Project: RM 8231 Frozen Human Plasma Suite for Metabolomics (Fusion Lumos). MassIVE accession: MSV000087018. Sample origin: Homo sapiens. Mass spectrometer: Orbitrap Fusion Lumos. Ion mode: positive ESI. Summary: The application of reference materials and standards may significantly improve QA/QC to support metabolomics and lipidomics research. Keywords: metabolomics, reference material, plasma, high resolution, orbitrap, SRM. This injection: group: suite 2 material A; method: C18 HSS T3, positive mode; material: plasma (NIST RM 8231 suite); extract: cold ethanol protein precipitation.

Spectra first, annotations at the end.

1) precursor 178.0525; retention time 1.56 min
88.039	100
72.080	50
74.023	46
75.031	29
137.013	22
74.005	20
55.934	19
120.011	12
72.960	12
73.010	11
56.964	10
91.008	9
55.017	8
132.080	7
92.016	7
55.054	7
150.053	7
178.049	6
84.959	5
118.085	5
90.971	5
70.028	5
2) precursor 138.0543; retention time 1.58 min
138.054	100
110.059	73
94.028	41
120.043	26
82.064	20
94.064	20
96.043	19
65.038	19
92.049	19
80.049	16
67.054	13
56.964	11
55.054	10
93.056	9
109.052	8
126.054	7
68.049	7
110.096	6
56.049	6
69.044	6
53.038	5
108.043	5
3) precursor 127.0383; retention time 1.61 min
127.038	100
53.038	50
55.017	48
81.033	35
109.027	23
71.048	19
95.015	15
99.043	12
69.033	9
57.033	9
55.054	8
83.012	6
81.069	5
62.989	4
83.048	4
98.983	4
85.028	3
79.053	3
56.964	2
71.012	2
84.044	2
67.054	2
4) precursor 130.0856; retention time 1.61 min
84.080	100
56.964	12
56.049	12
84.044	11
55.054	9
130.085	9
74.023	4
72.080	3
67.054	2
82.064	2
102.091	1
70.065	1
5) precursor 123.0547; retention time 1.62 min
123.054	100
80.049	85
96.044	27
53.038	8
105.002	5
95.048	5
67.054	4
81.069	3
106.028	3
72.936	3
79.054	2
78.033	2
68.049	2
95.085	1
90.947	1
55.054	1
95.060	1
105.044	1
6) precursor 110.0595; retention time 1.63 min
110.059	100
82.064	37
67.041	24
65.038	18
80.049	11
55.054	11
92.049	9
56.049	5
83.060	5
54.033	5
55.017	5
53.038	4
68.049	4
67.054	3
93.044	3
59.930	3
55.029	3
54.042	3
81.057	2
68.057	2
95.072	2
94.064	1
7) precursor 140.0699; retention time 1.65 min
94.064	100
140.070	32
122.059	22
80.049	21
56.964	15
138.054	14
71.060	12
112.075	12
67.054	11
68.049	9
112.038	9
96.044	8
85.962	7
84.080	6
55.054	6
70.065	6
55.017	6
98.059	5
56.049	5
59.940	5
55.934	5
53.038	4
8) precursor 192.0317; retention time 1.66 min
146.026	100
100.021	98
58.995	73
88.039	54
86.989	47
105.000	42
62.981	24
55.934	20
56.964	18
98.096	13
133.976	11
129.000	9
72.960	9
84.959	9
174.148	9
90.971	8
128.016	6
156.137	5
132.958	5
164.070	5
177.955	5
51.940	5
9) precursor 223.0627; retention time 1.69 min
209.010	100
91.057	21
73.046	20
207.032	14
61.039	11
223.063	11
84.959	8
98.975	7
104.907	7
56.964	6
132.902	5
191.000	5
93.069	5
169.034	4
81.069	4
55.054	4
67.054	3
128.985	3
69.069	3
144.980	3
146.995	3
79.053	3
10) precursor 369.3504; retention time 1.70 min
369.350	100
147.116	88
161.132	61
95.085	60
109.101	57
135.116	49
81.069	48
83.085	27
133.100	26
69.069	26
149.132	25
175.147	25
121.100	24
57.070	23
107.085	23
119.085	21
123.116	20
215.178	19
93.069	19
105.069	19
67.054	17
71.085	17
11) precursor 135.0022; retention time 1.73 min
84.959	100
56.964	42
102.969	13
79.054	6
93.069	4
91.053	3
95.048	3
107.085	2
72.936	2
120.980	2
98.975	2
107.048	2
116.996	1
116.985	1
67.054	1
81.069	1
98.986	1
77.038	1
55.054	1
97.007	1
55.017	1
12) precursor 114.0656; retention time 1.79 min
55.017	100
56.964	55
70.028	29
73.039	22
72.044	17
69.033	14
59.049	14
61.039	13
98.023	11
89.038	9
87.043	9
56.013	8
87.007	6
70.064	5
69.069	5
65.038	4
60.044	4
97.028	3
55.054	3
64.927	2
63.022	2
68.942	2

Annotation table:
1 (178.0525): C6H11NO3S, [M+H]+: 2-amino-3-prop-2-enylsulfinylpropanoic acid or an isomer (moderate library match). C=CCS(=O)CC(N)C(=O)O. Class: Organic acids and derivatives / Carboxylic acids and derivatives.
2 (138.0543): Composition C7H8NO2+; not identified further.
3 (127.0383): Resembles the [M+H-H2O]+ spectrum of Monomethyl glutaric acid (COC(=O)CCCC(=O)O, m/z 129.0546); the precursor differs by -H2. (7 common, 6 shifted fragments) Ion formula C6H7O3+. Treat the relationship as a lead only.
4 (130.0856): Composition C6H12NO2+; not identified further. May be an in-source fragment.
5 (123.0547): C6H6N2O, seen as [M+H]+. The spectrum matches Nicotinamide, NC(=O)c1cccnc1 (MSI level 2). Compound class: Organoheterocyclic compounds > Pyridines and derivatives.
6 (110.0595): Composition C6H8NO+; not identified further. May be an in-source fragment.
7 (140.0699): Composition C7H10NO2+; not identified further.
Candidates, with the chance of each: deferiprone, Cc1c(O)c(=O)ccn1C as [M+H]+: 0.07; 5-(hydroxymethyl)-1-methylpyrrole-2-carbaldehyde, Cn1c(C=O)ccc1CO as [M+H]+: 0.06; 1,4-dimethylpyridin-1-ium-2,3-diol, Cc1cc[n+](C)c(O)c1O as [M+H]+: 0.03; none of these: 0.84
8 (192.0317): Likely formula C6H9NO4S ([M+H]+, ion C6H10NO4S+). Class: Carboxylic acids and derivatives.
Candidates for C6H9NO4S [M+H]+, with the chance of each: 2-methyl-1,3-thiazolidine-2,4-dicarboxylic acid, CC1(C(=O)O)NC(C(=O)O)CS1: 0.36; 2-(carboxymethyl)-1,3-thiazolidine-4-carboxylic acid, O=C(O)CC1NC(C(=O)O)CS1: 0.10; 2-methyl-1,3-thiazolidine-2,5-dicarboxylic acid, CC1(C(=O)O)NCC(C(=O)O)S1: 0.03; none of these: 0.51
9 (223.0627): No annotation.
10 (369.3504): Composition C27H45+; not identified further. Class: Steroids and steroid derivatives.
11 (135.0022): No confident match or formula.
12 (114.0656): Likely formula C4H7N3O ([M+H]+, ion C4H8N3O+).
